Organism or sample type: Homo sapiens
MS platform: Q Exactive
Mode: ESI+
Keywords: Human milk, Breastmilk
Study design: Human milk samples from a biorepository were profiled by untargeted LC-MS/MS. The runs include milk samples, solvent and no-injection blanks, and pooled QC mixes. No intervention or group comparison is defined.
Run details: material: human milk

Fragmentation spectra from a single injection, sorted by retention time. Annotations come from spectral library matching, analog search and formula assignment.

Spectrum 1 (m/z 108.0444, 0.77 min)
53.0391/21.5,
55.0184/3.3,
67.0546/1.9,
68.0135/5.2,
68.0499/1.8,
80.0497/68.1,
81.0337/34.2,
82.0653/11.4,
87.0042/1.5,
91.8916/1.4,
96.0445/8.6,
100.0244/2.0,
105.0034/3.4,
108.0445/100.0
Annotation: Ion formula C6H6NO+; adduct and structure open.
Ranked candidates: 9% 3-amino-4-hydroxycyclohexa-2,5-dien-1-one, NC1=CC(=O)C=CC1O as [M+H-H2O]+; 5% Pyridine-3-carbaldehyde, O=Cc1cccnc1 as [M+H]+; 86% other
Annotated peaks: 108.0445: C6H6NO+ precursor; 81.0337: C5H5O+ (HCN lost); 80.0497: C5H6N+ (CO lost); 68.0135: C3H2NO+ (C3H4 lost); 55.0184: C3H3O+ (C3H3N lost); 53.0391: C4H5+ (C2HNO lost)

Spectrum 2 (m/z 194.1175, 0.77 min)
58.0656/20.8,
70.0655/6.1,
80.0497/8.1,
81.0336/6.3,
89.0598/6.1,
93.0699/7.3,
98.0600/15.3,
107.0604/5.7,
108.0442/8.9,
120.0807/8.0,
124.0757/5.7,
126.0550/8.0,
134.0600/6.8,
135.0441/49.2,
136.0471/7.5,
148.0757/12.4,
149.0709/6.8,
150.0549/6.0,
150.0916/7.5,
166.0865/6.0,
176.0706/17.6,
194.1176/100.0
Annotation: Ion formula C11H16NO2+; adduct and structure open.
Ranked candidates: 21% (3-carboxyphenyl)methyl-trimethylazanium, C[N+](C)(C)Cc1cccc(C(=O)O)c1 as [M]+; 15% (4-carboxyphenyl)methyl-trimethylazanium, C[N+](C)(C)Cc1ccc(C(=O)O)cc1 as [M]+; 8% 1,3-Benzodioxolylbutanamine, CCC(N)Cc1ccc2c(c1)OCO2 as [M+H]+; 3% C[N+](C)(C)Cc1ccc2c(c1)OCO2 as [M]+ (in silico); 53% other
Annotated peaks: 194.1176: C11H16NO2+ precursor; 166.0865: C9H12NO2+ (C2H4 lost); 150.0916: C9H12NO+ (C2H4O lost); 150.0549: C8H8NO2+ (C3H8 lost); 148.0757: C9H10NO+ (C2H6O lost); 135.0441: C8H7O2+ (C3H9N lost); 134.0600: C8H8NO+ (C3H8O lost); 126.0550: C6H8NO2+ (C5H8 lost); 124.0757: C7H10NO+ (C4H6O lost); 120.0807: C8H10N+ (C3H6O2 lost); 108.0442: C6H6NO+ (C5H10O lost); 98.0600: C5H8NO+ (C6H8O lost); 93.0699: C7H9+ (C4H7NO2 lost); 81.0336: C5H5O+ (C6H11NO lost); 80.0497: C5H6N+ (C6H10O2 lost); 70.0655: C4H8N+ (C7H8O2 lost); 58.0656: C3H8N+ (C8H8O2 lost)

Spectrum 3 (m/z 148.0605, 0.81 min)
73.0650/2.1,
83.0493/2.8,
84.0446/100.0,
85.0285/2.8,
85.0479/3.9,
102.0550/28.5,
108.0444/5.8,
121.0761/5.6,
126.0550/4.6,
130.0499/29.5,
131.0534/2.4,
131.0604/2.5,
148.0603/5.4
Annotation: Neutral formula C5H9NO4 ([M+H]+); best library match glutamic acid, SMILES NC(CCC(=O)O)C(=O)O. Belongs to Organic acids and derivatives > Carboxylic acids and derivatives.
Annotated peaks: 148.0603: C5H10NO4+ precursor; 130.0499: C5H8NO3+ (H2O lost); 102.0550: C4H8NO2+ (CH2O2 lost); 85.0285: C4H5O2+ (CH5NO2 lost); 84.0446: C4H6NO+ (CH2O2 + H2O lost)

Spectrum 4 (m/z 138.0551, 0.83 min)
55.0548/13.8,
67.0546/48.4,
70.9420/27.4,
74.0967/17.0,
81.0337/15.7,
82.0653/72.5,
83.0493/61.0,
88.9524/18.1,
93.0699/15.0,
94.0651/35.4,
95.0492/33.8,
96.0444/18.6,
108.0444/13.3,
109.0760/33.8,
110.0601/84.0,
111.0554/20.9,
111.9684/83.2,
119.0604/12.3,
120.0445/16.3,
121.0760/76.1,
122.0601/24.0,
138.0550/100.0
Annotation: Ion formula C7H8NO2+; adduct and structure open.
Annotated peaks: 138.0550: C7H8NO2+ precursor; 120.0445: C7H6NO+ (H2O lost); 110.0601: C6H8NO+ (CO lost); 108.0444: C6H6NO+ (CH2O lost); 96.0444: C5H6NO+ (C2H2O lost); 95.0492: C6H7O+ (HNCO lost); 94.0651: C6H8N+ (CO2 lost); 83.0493: C5H7O+ (C2HNO lost); 82.0653: C5H8N+ (C2O2 lost); 81.0337: C5H5O+ (C2H3NO lost); 67.0546: C5H7+ (C2HNO2 lost); 55.0548: C4H7+ (C3HNO2 lost)

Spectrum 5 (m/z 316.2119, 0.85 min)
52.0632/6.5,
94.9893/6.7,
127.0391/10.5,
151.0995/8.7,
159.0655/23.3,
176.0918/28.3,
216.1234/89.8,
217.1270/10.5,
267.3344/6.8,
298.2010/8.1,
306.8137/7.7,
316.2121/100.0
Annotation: Ion C16H30NO5+, likely [M+H]+ of C16H29NO5; structure open.
Ranked candidates for C16H29NO5 [M+H]+: 28% COC(=O)CCC(=O)OCCN1C(C)(C)CC(O)CC1(C)C; 4% COC(=O)CCC(=O)OCCN1C(C)(C)CCC(O)C1(C)C; 4% C=C(CC(=O)OC)OOCCN1C(C)(C)CC(O)CC1(C)C; 64% other
Annotated peaks: 316.2121: C16H30NO5+ precursor; 298.2010: C16H28NO4+ (H2O lost); 216.1234: C10H18NO4+ (C6H12O lost); 176.0918: C7H14NO4+ (C9H16O lost); 159.0655: C7H11O4+ (C9H19NO lost); 127.0391: C6H7O3+ (C10H23NO2 lost)

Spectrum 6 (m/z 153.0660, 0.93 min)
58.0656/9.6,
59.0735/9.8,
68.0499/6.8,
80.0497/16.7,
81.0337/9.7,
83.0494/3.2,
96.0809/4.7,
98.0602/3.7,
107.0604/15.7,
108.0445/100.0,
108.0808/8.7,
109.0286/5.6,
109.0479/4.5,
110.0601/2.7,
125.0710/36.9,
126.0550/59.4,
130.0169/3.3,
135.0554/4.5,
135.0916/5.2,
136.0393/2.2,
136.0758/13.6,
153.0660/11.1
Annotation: Ion C7H9N2O2+, likely [M+H]+ of C7H8N2O2; structure open.
Annotated peaks: 153.0660: C7H9N2O2+ precursor; 135.0554: C7H7N2O+ (H2O lost); 126.0550: C6H8NO2+ (HCN lost); 125.0710: C6H9N2O+ (CO lost); 109.0286: C6H5O2+ (CH4N2 lost); 108.0445: C6H6NO+ (CH3NO lost); 107.0604: C6H7N2+ (CH2O2 lost); 81.0337: C5H5O+ (C2H4N2O lost); 80.0497: C5H6N+ (C2H3NO2 lost); 68.0499: C4H6N+ (C3H3NO2 lost)

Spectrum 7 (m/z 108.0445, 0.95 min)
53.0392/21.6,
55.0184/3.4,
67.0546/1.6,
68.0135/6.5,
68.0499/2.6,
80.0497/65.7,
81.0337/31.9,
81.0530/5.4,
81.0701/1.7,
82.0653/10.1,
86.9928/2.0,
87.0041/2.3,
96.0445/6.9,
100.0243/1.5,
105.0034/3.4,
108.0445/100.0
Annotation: Ion formula C6H6NO+; adduct and structure open.
Ranked candidates: 9% 3-amino-4-hydroxycyclohexa-2,5-dien-1-one, NC1=CC(=O)C=CC1O as [M+H-H2O]+; 5% Pyridine-3-carbaldehyde, O=Cc1cccnc1 as [M+H]+; 86% other
Annotated peaks: 108.0445: C6H6NO+ precursor; 81.0337: C5H5O+ (HCN lost); 80.0497: C5H6N+ (CO lost); 68.0135: C3H2NO+ (C3H4 lost); 55.0184: C3H3O+ (C3H3N lost); 53.0392: C4H5+ (C2HNO lost)

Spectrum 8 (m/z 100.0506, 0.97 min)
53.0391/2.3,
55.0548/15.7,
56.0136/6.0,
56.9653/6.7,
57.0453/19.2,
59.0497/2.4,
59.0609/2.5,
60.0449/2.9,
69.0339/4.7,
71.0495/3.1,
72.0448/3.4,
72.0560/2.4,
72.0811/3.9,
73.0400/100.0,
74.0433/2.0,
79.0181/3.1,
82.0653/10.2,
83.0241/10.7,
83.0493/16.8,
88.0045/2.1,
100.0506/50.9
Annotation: Ion C3H6N3O+, likely [M+H]+ of C3H5N3O; structure open.
Ranked candidates for C3H5N3O [M+H]+: 13% cyanomethylurea, N#CCNC(N)=O; 7% 5-amino-1H-imidazol-4-ol, Nc1[nH]cnc1O; 6% N=C1OC(=N)C1N (in silico); 5% 4-amino-1,3-dihydroimidazol-2-one, Nc1c[nH]c(=O)[nH]1; 5% 2,5-dihydro-1H-1,3,5-triazin-6-one, O=C1NC=NCN1; 64% other
Annotated peaks: 100.0506: C3H6N3O+ precursor; 83.0241: C3H3N2O+ (NH3 lost); 73.0400: C2H5N2O+ (HCN lost); 57.0453: C2H5N2+ (HNCO lost); 56.0136: C2H2NO+ (CH4N2 lost)

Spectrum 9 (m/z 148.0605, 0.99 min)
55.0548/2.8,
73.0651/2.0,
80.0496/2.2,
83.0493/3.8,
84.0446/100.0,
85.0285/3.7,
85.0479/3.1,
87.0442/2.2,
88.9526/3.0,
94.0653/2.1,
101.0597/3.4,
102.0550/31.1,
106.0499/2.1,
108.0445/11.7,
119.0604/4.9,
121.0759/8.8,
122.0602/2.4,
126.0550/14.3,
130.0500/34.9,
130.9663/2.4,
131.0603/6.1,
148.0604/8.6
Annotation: [M+H]+ of C5H9NO4: glutamic acid, NC(CCC(=O)O)C(=O)O. Class: Carboxylic acids and derivatives.
Ranked candidates for C5H9NO4 [M+H]+: 90% glutamic acid, NC(CCC(=O)O)C(=O)O; 10% other
Annotated peaks: 148.0604: C5H10NO4+ precursor; 130.0500: C5H8NO3+ (H2O lost); 102.0550: C4H8NO2+ (CH2O2 lost); 84.0446: C4H6NO+ (CH2O2 + H2O lost)

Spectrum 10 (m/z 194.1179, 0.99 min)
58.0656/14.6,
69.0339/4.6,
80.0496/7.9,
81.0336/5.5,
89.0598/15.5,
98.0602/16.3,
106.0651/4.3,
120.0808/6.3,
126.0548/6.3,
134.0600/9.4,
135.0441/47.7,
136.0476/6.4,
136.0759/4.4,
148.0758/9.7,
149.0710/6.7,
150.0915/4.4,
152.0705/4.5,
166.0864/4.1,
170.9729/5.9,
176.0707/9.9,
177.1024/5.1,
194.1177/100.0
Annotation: Ion formula C11H16NO2+; adduct and structure open.
Ranked candidates: 21% (3-carboxyphenyl)methyl-trimethylazanium, C[N+](C)(C)Cc1cccc(C(=O)O)c1 as [M]+; 15% (4-carboxyphenyl)methyl-trimethylazanium, C[N+](C)(C)Cc1ccc(C(=O)O)cc1 as [M]+; 8% 1,3-Benzodioxolylbutanamine, CCC(N)Cc1ccc2c(c1)OCO2 as [M+H]+; 3% C[N+](C)(C)Cc1ccc2c(c1)OCO2 as [M]+ (in silico); 53% other
Annotated peaks: 194.1177: C11H16NO2+ precursor; 166.0864: C9H12NO2+ (C2H4 lost); 152.0705: C8H10NO2+ (C3H6 lost); 150.0915: C9H12NO+ (C2H4O lost); 148.0758: C9H10NO+ (C2H6O lost); 136.0759: C8H10NO+ (C3H6O lost); 135.0441: C8H7O2+ (C3H9N lost); 134.0600: C8H8NO+ (C3H8O lost); 126.0548: C6H8NO2+ (C5H8 lost); 120.0808: C8H10N+ (C3H6O2 lost); 106.0651: C7H8N+ (C4H8O2 lost); 98.0602: C5H8NO+ (C6H8O lost); 81.0336: C5H5O+ (C6H11NO lost); 80.0496: C5H6N+ (C6H10O2 lost); 69.0339: C4H5O+ (C7H11NO lost); 58.0656: C3H8N+ (C8H8O2 lost)

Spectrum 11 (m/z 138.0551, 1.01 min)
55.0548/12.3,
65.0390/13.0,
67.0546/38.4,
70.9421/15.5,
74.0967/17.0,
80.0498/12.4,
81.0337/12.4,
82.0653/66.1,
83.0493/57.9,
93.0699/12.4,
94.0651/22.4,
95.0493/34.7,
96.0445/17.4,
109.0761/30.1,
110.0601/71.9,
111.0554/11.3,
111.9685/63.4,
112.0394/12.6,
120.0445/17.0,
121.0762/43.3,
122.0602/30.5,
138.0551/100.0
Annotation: Ion formula C7H8NO2+; adduct and structure open.
Annotated peaks: 138.0551: C7H8NO2+ precursor; 120.0445: C7H6NO+ (H2O lost); 112.0394: C5H6NO2+ (C2H2 lost); 110.0601: C6H8NO+ (CO lost); 96.0445: C5H6NO+ (C2H2O lost); 95.0493: C6H7O+ (HNCO lost); 94.0651: C6H8N+ (CO2 lost); 83.0493: C5H7O+ (C2HNO lost); 82.0653: C5H8N+ (C2O2 lost); 81.0337: C5H5O+ (C2H3NO lost); 80.0498: C5H6N+ (C2H2O2 lost); 67.0546: C5H7+ (C2HNO2 lost); 65.0390: C5H5+ (C2H3NO2 lost); 55.0548: C4H7+ (C3HNO2 lost)

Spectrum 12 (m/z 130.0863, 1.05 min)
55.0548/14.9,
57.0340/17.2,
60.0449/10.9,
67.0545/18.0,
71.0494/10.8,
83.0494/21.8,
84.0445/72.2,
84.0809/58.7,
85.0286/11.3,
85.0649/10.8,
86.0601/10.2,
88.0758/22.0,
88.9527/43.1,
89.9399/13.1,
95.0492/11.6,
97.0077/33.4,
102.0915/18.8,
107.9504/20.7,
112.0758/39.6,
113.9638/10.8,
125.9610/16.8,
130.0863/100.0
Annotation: Ion formula C6H12NO2+; adduct and structure open.
Ranked candidates: 26% Afegostat, OCC1CNCC(O)C1O as [M+H-H2O]+; 15% Nipecotic acid, O=C(O)C1CCCNC1 as [M+H]+; 7% 2-aminocyclopentanecarboxylic acid, NC1CCCC1C(=O)O as [M+H]+; 4% Isonipecotic acid, O=C(O)C1CCNCC1 as [M+H]+; 48% other
Annotated peaks: 130.0863: C6H12NO2+ precursor; 112.0758: C6H10NO+ (H2O lost); 102.0915: C5H12NO+ (CO lost); 95.0492: C6H7O+ (H2O + NH3 lost); 88.0758: C4H10NO+ (C2H2O lost); 86.0601: C4H8NO+ (C2H4O lost); 85.0649: C5H9O+ (CH3NO lost); 85.0286: C4H5O2+ (C2H7N lost); 84.0809: C5H10N+ (CH2O2 lost); 84.0445: C4H6NO+ (C2H6O lost); 83.0494: C5H7O+ (CH5NO lost); 71.0494: C4H7O+ (C2H5NO lost); 67.0545: C5H7+ (CH5NO2 lost); 60.0449: C2H6NO+ (C4H6O lost); 57.0340: C3H5O+ (C3H7NO lost); 55.0548: C4H7+ (C2H5NO2 lost)

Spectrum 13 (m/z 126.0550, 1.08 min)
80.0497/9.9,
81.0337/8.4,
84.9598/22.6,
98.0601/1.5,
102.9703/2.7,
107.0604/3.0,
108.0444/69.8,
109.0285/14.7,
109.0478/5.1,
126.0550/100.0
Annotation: Ion C6H8NO2+, likely [M+H]+ of C6H7NO2; structure open. Class: Phenols.
Ranked candidates for C6H7NO2 [M+H]+: 6% 4-aminobenzene-1,3-diol, Nc1ccc(O)cc1O; 6% 4-Aminocatechol, Nc1ccc(O)c(O)c1; 6% 3-aminobenzene-1,2-diol, Nc1cccc(O)c1O; 5% 2-aminobenzene-1,3-diol, Nc1c(O)cccc1O; 4% aminohydroquinone, Nc1cc(O)ccc1O; 73% other
Annotated peaks: 126.0550: C6H8NO2+ precursor; 109.0285: C6H5O2+ (NH3 lost); 108.0444: C6H6NO+ (H2O lost); 81.0337: C5H5O+ (CH3NO lost); 80.0497: C5H6N+ (CH2O2 lost)

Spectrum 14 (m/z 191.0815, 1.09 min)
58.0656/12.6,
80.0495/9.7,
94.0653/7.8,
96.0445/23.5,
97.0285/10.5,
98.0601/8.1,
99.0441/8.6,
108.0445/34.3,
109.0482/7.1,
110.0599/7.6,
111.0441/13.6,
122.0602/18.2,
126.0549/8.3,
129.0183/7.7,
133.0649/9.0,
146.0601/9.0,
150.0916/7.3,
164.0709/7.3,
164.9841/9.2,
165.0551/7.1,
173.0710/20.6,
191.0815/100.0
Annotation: Ion formula C10H11N2O2+; adduct and structure open.
Annotated peaks: 191.0815: C10H11N2O2+ precursor; 173.0710: C10H9N2O+ (H2O lost); 164.0709: C9H10NO2+ (HCN lost); 146.0601: C9H8NO+ (CH3NO lost); 133.0649: C9H9O+ (CH2N2O lost); 126.0549: C6H8NO2+ (C4H3N lost); 122.0602: C7H8NO+ (C3H3NO lost); 111.0441: C6H7O2+ (C4H4N2 lost); 110.0599: C6H8NO+ (C4H3NO lost); 108.0445: C6H6NO+ (C4H5NO lost); 99.0441: C5H7O2+ (C5H4N2 lost); 98.0601: C5H8NO+ (C5H3NO lost); 97.0285: C5H5O2+ (C5H6N2 lost); 96.0445: C5H6NO+ (C5H5NO lost); 94.0653: C6H8N+ (C4H3NO2 lost); 80.0495: C5H6N+ (C5H5NO2 lost)

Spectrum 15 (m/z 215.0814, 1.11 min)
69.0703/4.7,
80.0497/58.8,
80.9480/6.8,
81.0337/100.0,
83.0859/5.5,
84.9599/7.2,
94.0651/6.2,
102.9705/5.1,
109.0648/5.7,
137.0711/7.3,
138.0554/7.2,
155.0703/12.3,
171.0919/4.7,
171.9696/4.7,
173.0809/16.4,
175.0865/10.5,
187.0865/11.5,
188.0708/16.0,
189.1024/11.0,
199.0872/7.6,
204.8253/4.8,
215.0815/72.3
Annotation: Ion formula C12H11N2O2+; adduct and structure open.
Annotated peaks: 215.0815: C12H11N2O2+ precursor; 188.0708: C11H10NO2+ (HCN lost); 187.0865: C11H11N2O+ (CO lost); 171.0919: C11H11N2+ (CO2 lost); 138.0554: C7H8NO2+ (C5H3N lost); 94.0651: C6H8N+ (C6H3NO2 lost); 81.0337: C5H5O+ (C7H6N2O lost); 80.0497: C5H6N+ (C7H5NO2 lost)

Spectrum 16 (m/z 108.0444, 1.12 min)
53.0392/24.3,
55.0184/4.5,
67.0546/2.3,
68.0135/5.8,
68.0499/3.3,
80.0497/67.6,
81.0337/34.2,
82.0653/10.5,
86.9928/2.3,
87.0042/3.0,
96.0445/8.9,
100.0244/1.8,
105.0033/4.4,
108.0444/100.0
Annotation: Ion formula C6H6NO+; adduct and structure open.
Ranked candidates: 9% 3-amino-4-hydroxycyclohexa-2,5-dien-1-one, NC1=CC(=O)C=CC1O as [M+H-H2O]+; 5% Pyridine-3-carbaldehyde, O=Cc1cccnc1 as [M+H]+; 86% other
Annotated peaks: 108.0444: C6H6NO+ precursor; 81.0337: C5H5O+ (HCN lost); 80.0497: C5H6N+ (CO lost); 68.0135: C3H2NO+ (C3H4 lost); 55.0184: C3H3O+ (C3H3N lost); 53.0392: C4H5+ (C2HNO lost)

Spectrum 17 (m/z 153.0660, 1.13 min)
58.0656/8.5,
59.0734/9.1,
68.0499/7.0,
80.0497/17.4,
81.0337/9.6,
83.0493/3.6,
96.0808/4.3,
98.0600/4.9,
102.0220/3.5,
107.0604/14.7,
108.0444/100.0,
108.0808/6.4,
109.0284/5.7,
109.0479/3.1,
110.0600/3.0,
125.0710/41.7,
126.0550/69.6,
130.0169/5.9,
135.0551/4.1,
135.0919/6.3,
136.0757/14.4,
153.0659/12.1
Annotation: Ion C7H9N2O2+, likely [M+H]+ of C7H8N2O2; structure open.
Annotated peaks: 153.0659: C7H9N2O2+ precursor; 135.0551: C7H7N2O+ (H2O lost); 126.0550: C6H8NO2+ (HCN lost); 125.0710: C6H9N2O+ (CO lost); 109.0284: C6H5O2+ (CH4N2 lost); 108.0444: C6H6NO+ (CH3NO lost); 107.0604: C6H7N2+ (CH2O2 lost); 98.0600: C5H8NO+ (C2HNO lost); 81.0337: C5H5O+ (C2H4N2O lost); 80.0497: C5H6N+ (C2H3NO2 lost); 68.0499: C4H6N+ (C3H3NO2 lost)

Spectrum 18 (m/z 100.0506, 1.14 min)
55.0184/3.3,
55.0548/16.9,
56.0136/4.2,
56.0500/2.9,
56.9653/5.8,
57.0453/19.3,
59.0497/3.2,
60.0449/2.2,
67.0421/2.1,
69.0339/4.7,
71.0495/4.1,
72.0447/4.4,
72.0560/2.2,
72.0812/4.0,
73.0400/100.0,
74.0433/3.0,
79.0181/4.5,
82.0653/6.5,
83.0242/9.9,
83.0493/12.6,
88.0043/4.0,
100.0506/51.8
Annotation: Ion C3H6N3O+, likely [M+H]+ of C3H5N3O; structure open.
Ranked candidates for C3H5N3O [M+H]+: 13% cyanomethylurea, N#CCNC(N)=O; 7% 5-amino-1H-imidazol-4-ol, Nc1[nH]cnc1O; 6% N=C1OC(=N)C1N (in silico); 5% 4-amino-1,3-dihydroimidazol-2-one, Nc1c[nH]c(=O)[nH]1; 5% 2,5-dihydro-1H-1,3,5-triazin-6-one, O=C1NC=NCN1; 64% other
Annotated peaks: 100.0506: C3H6N3O+ precursor; 83.0242: C3H3N2O+ (NH3 lost); 73.0400: C2H5N2O+ (HCN lost); 57.0453: C2H5N2+ (HNCO lost); 56.0136: C2H2NO+ (CH4N2 lost)

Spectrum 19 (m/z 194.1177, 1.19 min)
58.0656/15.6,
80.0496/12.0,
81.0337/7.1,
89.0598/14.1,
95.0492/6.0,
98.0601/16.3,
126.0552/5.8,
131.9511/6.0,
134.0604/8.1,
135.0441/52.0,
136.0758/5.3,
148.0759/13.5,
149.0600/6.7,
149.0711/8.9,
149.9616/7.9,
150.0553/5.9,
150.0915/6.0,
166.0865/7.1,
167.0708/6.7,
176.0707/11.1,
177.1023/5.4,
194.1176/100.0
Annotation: Ion formula C11H16NO2+; adduct and structure open.
Ranked candidates: 21% (3-carboxyphenyl)methyl-trimethylazanium, C[N+](C)(C)Cc1cccc(C(=O)O)c1 as [M]+; 15% (4-carboxyphenyl)methyl-trimethylazanium, C[N+](C)(C)Cc1ccc(C(=O)O)cc1 as [M]+; 8% 1,3-Benzodioxolylbutanamine, CCC(N)Cc1ccc2c(c1)OCO2 as [M+H]+; 3% C[N+](C)(C)Cc1ccc2c(c1)OCO2 as [M]+ (in silico); 53% other
Annotated peaks: 194.1176: C11H16NO2+ precursor; 166.0865: C9H12NO2+ (C2H4 lost); 150.0915: C9H12NO+ (C2H4O lost); 150.0553: C8H8NO2+ (C3H8 lost); 149.0600: C9H9O2+ (C2H7N lost); 148.0759: C9H10NO+ (C2H6O lost); 136.0758: C8H10NO+ (C3H6O lost); 135.0441: C8H7O2+ (C3H9N lost); 134.0604: C8H8NO+ (C3H8O lost); 126.0552: C6H8NO2+ (C5H8 lost); 98.0601: C5H8NO+ (C6H8O lost); 95.0492: C6H7O+ (C5H9NO lost); 81.0337: C5H5O+ (C6H11NO lost); 80.0496: C5H6N+ (C6H10O2 lost); 58.0656: C3H8N+ (C8H8O2 lost)

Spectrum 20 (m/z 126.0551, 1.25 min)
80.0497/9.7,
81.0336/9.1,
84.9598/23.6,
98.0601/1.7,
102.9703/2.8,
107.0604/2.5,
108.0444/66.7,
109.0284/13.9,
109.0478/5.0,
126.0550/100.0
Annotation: Ion C6H8NO2+, likely [M+H]+ of C6H7NO2; structure open. Class: Phenols.
Ranked candidates for C6H7NO2 [M+H]+: 11% 4-aminobenzene-1,3-diol, Nc1ccc(O)cc1O; 11% 4-Aminocatechol, Nc1ccc(O)c(O)c1; 7% 3-aminobenzene-1,2-diol, Nc1cccc(O)c1O; 5% 2-aminobenzene-1,3-diol, Nc1c(O)cccc1O; 4% aminohydroquinone, Nc1cc(O)ccc1O; 62% other
Annotated peaks: 126.0550: C6H8NO2+ precursor; 109.0284: C6H5O2+ (NH3 lost); 108.0444: C6H6NO+ (H2O lost); 81.0336: C5H5O+ (CH3NO lost); 80.0497: C5H6N+ (CH2O2 lost)
